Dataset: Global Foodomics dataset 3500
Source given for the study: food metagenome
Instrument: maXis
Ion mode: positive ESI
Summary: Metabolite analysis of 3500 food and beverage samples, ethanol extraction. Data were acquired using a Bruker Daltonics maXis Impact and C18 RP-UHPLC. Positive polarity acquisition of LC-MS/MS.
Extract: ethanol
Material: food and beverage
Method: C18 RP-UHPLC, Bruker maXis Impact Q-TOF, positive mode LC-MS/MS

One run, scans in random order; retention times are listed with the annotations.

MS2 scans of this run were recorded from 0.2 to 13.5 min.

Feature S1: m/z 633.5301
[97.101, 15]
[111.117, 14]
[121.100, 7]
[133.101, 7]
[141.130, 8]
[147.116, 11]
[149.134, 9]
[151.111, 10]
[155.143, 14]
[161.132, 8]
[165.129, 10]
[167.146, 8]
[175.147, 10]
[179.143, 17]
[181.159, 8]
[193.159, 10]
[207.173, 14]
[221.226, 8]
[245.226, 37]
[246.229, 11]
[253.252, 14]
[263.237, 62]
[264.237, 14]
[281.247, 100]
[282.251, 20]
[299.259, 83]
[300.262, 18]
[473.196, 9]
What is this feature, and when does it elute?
Ion formula C36H73O8+; adduct and structure open. Class: Fatty Acyls. Retention time: 6.6 min.
Peaks: 299.259: C18H35O3+; 281.247: C18H33O2+; 263.237: C18H31O+; 253.252: C17H33O+; 245.226: C18H29+; 221.226: C16H29+; 193.159: C13H21O+; 181.159: C12H21O+; 179.143: C12H19O+; 175.147: C13H19+; 161.132: C12H17+; 155.143: C10H19O+; 151.111: C10H15O+; 147.116: C11H15+; 133.101: C10H13+; 121.100: C9H13+; 111.117: C8H15+; 97.101: C7H13+

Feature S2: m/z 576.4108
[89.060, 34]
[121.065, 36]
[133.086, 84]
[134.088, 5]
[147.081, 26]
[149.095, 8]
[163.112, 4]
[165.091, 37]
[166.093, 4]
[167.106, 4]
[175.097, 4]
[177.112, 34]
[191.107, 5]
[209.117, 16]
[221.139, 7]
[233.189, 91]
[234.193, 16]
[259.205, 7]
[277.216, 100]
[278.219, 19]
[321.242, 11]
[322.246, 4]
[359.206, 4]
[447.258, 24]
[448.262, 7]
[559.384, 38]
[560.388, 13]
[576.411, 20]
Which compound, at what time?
Likely formula C30H54O9 ([M+NH4]+, ion C30H58NO9+). Class: Benzene and substituted derivatives. Retention time: 7.3 min.
Peaks: 576.411: C30H58NO9+ precursor; 559.384: C30H55O9+ (NH3 lost); 447.258: C22H39O9+; 277.216: C18H29O2+; 259.205: C18H27O+; 233.189: C16H25O+; 221.139: C10H21O5+; 209.117: C12H17O3+; 191.107: C12H15O2+; 177.112: C8H17O4+; 175.097: C8H15O4+; 167.106: C10H15O2+; 165.091: C10H13O2+; 149.095: C10H13O+; 147.081: C10H11O+; 133.086: C6H13O3+; 121.065: C8H9O+; 89.060: C4H9O2+
Candidates for C30H54O9 [M+NH4]+, with the chance of each: Anapoe-X-114, CC(C)(C)CC(C)(C)c1ccc(OCCOCCOCCOCCOCCOCCOCCOCCO)cc1, p=49%; something else, p=51%

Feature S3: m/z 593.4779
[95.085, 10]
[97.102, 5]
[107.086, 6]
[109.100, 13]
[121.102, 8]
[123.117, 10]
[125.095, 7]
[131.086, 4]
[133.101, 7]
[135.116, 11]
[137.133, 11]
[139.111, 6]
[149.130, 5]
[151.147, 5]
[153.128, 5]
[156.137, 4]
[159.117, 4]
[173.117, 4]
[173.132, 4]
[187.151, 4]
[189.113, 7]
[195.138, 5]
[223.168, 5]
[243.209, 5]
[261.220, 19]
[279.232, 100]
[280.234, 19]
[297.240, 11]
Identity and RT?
Ion formula C36H65O6+; adduct and structure open. Class: Fatty Acyls. Retention time: 7.6 min.
Peaks: 279.232: C18H31O2+; 223.168: C14H23O2+; 195.138: C12H19O2+; 189.113: C9H17O4+; 173.132: C13H17+; 159.117: C12H15+; 153.128: C10H17O+; 139.111: C9H15O+; 137.133: C10H17+; 133.101: C10H13+; 125.095: C8H13O+; 123.117: C9H15+; 121.102: C9H13+; 109.100: C8H13+; 107.086: C8H11+; 95.085: C7H11+

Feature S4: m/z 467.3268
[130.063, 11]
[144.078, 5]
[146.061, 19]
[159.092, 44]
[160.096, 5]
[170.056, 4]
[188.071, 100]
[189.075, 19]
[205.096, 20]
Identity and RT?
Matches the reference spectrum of FA 18:2 amide of tryptophan: C29H42N2O3, ion [M+H]+. Class: N-acyl amide. Retention time: 8.4 min.
Peaks: 188.071: C11H10NO2+; 159.092: C10H11N2+

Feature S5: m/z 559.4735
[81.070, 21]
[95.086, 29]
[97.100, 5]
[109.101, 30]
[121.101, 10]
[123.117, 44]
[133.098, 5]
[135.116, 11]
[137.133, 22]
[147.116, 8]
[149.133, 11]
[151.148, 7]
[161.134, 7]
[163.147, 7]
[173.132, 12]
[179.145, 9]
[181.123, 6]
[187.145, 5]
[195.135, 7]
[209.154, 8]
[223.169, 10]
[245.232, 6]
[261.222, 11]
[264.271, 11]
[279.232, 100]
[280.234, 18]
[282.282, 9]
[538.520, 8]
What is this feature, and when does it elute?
Ion formula C36H63O4+; adduct and structure open. Class: Fatty Acyls. Retention time: 11.0 min.
Peaks: 279.232: C18H31O2+; 261.222: C18H29O+; 223.169: C14H23O2+; 209.154: C13H21O2+; 181.123: C11H17O2+; 173.132: C13H17+; 151.148: C11H19+; 149.133: C11H17+; 137.133: C10H17+; 135.116: C10H15+; 123.117: C9H15+; 121.101: C9H13+; 109.101: C8H13+; 97.100: C7H13+; 95.086: C7H11+; 81.070: C6H9+

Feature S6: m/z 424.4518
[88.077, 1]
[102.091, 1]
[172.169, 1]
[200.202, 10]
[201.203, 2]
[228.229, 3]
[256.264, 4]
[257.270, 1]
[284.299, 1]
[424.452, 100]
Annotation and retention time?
Likely formula C28H57NO ([M+H]+, ion C28H58NO+). Class: Fatty Acyls. Retention time: 11.4 min.
Peaks: 424.452: C28H58NO+ precursor; 200.202: C12H26NO+; 172.169: C10H22NO+; 102.091: C5H12NO+
Candidates for C28H57NO [M+H]+, with the chance of each: N-hexadecyldodecanamide, CCCCCCCCCCCCCCCCNC(=O)CCCCCCCCCCC, p=46%; N-dodecylhexadecanamide, CCCCCCCCCCCCCCCC(=O)NCCCCCCCCCCCC, p=14%; N-octadecyldecanamide, CCCCCCCCCCCCCCCCCCNC(=O)CCCCCCCCC, p=7%; N-octylicosanamide, CCCCCCCCCCCCCCCCCCCC(=O)NCCCCCCCC, p=4%; N-tetradecyltetradecanamide, CCCCCCCCCCCCCCNC(=O)CCCCCCCCCCCCC, p=3%; something else, p=26%

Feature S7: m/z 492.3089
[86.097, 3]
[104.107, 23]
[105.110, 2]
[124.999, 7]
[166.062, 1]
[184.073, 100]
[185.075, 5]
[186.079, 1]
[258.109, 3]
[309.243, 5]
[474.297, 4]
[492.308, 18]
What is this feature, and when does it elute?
Level 3: LPC 16:2 | C24H46NO7P | [M+H]+. Retention time: 6.3 min.
Peaks: 492.308: C24H47NO7P+ precursor; 474.297: C24H45NO6P+ (H2O lost); 309.243: C19H33O3+; 184.073: C5H15NO4P+; 124.999: C2H6O4P+; 104.107: C5H14NO+

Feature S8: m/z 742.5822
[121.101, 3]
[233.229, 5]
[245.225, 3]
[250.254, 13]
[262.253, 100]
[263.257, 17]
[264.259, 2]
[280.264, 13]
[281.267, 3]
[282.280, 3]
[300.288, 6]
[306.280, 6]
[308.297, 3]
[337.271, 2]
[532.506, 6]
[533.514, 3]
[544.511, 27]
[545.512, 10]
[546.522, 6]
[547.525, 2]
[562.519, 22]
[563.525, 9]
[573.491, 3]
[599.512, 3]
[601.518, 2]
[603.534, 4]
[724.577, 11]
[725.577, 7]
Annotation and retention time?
Likely formula C42H79NO9 ([M+H]+, ion C42H80NO9+). Class: Sphingolipids. Retention time: 10.5 min.
Peaks: 603.534: C39H71O4+; 562.519: C36H68NO3+; 280.264: C18H34NO+; 262.253: C18H32N+; 250.254: C17H32N+

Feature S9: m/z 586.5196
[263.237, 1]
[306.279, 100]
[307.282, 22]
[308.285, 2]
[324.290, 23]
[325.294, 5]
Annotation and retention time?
Likely formula C38H67NO3 ([M+H]+, ion C38H68NO3+). Class: Fatty Acyls. Retention time: 11.4 min.
Peaks: 324.290: C20H38NO2+; 306.279: C20H36NO+
Candidates for C38H67NO3 [M+H]+, with the chance of each: CCCCCC=CCC=CCCCCCCCC(=O)NCCOC(=O)CCCCCCCC=CCC=CCCCCC (in silico), p=18%; CCCCCC=CCC=CCCCCCCCC(=O)N(CCO)C(=O)CCCCCCCC=CCC=CCCCCC, p=4%; something else, p=78%

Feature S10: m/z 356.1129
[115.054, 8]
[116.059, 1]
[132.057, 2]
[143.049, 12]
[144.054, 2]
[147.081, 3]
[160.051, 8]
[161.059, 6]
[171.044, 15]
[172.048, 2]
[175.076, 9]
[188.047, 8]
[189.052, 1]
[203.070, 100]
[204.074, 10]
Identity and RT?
Ion formula C19H18NO6+; adduct and structure open. Class: Benzene and substituted derivatives. Retention time: 4.9 min.
Peaks: 203.070: C12H11O3+; 175.076: C11H11O2+; 171.044: C11H7O2+; 161.059: C10H9O2+; 143.049: C10H7O+; 115.054: C9H7+

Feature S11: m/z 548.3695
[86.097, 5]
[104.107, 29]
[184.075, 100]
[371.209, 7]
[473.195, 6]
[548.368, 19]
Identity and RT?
Level 3: LPC 20:2 | C28H54NO7P | [M+H]+. Retention time: 7.4 min.
Peaks: 548.368: C28H55NO7P+ precursor; 104.107: C5H14NO+; 86.097: C5H12N+

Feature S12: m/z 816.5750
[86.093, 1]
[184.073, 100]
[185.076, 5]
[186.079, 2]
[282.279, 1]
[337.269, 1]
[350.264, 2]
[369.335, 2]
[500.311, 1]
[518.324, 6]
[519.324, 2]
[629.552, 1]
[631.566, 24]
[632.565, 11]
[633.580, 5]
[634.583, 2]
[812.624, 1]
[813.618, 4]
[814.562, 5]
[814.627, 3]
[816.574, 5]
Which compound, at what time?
Likely formula C44H82NO10P ([M+H]+, ion C44H83NO10P+). Class: Glycerophospholipids. Retention time: 9.1 min.
Peaks: 816.574: C44H83NO10P+ precursor; 633.580: C41H77O4+; 631.566: C41H75O4+; 518.324: C26H49NO7P+; 184.073: C5H15NO4P+

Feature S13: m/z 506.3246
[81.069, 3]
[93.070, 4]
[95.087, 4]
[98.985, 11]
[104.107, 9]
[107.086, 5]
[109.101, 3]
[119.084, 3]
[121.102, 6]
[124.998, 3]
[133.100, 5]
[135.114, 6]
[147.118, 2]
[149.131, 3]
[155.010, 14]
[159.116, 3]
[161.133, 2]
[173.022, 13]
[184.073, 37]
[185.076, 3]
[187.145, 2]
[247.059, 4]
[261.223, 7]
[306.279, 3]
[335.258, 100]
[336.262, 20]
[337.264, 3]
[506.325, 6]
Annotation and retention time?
lysophosphatidylcholine; LPC 17:2; C25H48NO7P; [M+H]+. Retention time: 6.6 min.
Peaks: 506.325: C25H49NO7P+ precursor; 335.258: C21H35O3+; 184.073: C5H15NO4P+; 173.022: C3H10O6P+; 155.010: C3H8O5P+; 121.102: C9H13+; 107.086: C8H11+; 104.107: C5H14NO+; 93.070: C7H9+

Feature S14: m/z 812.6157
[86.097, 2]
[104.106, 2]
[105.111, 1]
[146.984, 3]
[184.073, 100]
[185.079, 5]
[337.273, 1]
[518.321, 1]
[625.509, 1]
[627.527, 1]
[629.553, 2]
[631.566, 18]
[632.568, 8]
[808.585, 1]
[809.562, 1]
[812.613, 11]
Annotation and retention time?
Likely formula C46H86NO8P ([M+H]+, ion C46H87NO8P+). Class: Glycerophospholipids. Retention time: 9.1 min.
Peaks: 631.566: C41H75O4+; 184.073: C5H15NO4P+

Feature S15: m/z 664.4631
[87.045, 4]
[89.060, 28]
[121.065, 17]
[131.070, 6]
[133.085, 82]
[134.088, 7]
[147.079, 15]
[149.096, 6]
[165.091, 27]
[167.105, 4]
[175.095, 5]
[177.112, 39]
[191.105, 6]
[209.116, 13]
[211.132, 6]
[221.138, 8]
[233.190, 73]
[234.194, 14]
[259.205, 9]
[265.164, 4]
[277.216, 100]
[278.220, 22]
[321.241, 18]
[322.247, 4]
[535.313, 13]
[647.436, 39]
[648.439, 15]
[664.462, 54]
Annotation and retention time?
Likely formula C34H62O11 ([M+NH4]+, ion C34H66NO11+). Retention time: 7.2 min.
Peaks: 664.462: C34H66NO11+ precursor; 647.436: C34H63O11+ (NH3 lost); 535.313: C26H47O11+; 321.241: C20H33O3+; 277.216: C18H29O2+; 265.164: C12H25O6+; 259.205: C18H27O+; 233.190: C16H25O+; 221.138: C10H21O5+; 211.132: C12H19O3+; 209.116: C12H17O3+; 177.112: C8H17O4+; 165.091: C10H13O2+; 149.096: C10H13O+; 133.085: C6H13O3+; 131.070: C6H11O3+; 121.065: C8H9O+; 89.060: C4H9O2+; 87.045: C4H7O2+
Candidates for C34H62O11 [M+NH4]+, with the chance of each: Oxtoxynol-10, CC(C)(C)CC(C)(C)c1ccc(OCCOCCOCCOCCOCCOCCOCCOCCOCCOCCO)cc1, p=47%; CCCCCCCCc1ccc(OCCOCCOCCOCCOCCOCCOCCOCCOCCOCCO)cc1, p=9%; CCCCCC(C)(C)c1ccc(OCCOCCOCCOCCOCCOCCOCCOCCOCCOCCO)cc1, p=3%; something else, p=41%

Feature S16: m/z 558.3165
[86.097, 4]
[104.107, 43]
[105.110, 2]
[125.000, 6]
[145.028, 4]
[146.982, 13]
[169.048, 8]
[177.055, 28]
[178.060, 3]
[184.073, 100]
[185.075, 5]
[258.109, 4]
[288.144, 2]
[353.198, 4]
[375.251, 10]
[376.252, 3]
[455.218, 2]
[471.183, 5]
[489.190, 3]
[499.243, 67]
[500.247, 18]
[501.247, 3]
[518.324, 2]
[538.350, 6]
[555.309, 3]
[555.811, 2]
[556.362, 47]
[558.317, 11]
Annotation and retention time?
Ion formula C26H50NNaO8P+; adduct and structure open. Class: Glycerophospholipids. Retention time: 5.6 min.
Peaks: 558.317: C26H50NNaO8P+ precursor; 499.243: C23H41NaO8P+ (C3H9N lost); 375.251: C21H36NaO4+; 177.055: C10H9O3+; 169.048: C6H10NaO4+; 146.982: C2H5NaO4P+; 145.028: C9H5O2+; 104.107: C5H14NO+

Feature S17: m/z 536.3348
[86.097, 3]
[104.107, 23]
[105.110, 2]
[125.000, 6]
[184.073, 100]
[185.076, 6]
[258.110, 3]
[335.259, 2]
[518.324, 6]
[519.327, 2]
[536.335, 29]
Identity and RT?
Ion formula C26H51NO8P+; adduct and structure open. Class: Glycerophospholipids. Retention time: 5.6 min.
Peaks: 536.335: C26H51NO8P+ precursor; 518.324: C26H49NO7P+ (H2O lost); 184.073: C5H15NO4P+; 125.000: C2H6O4P+; 104.107: C5H14NO+
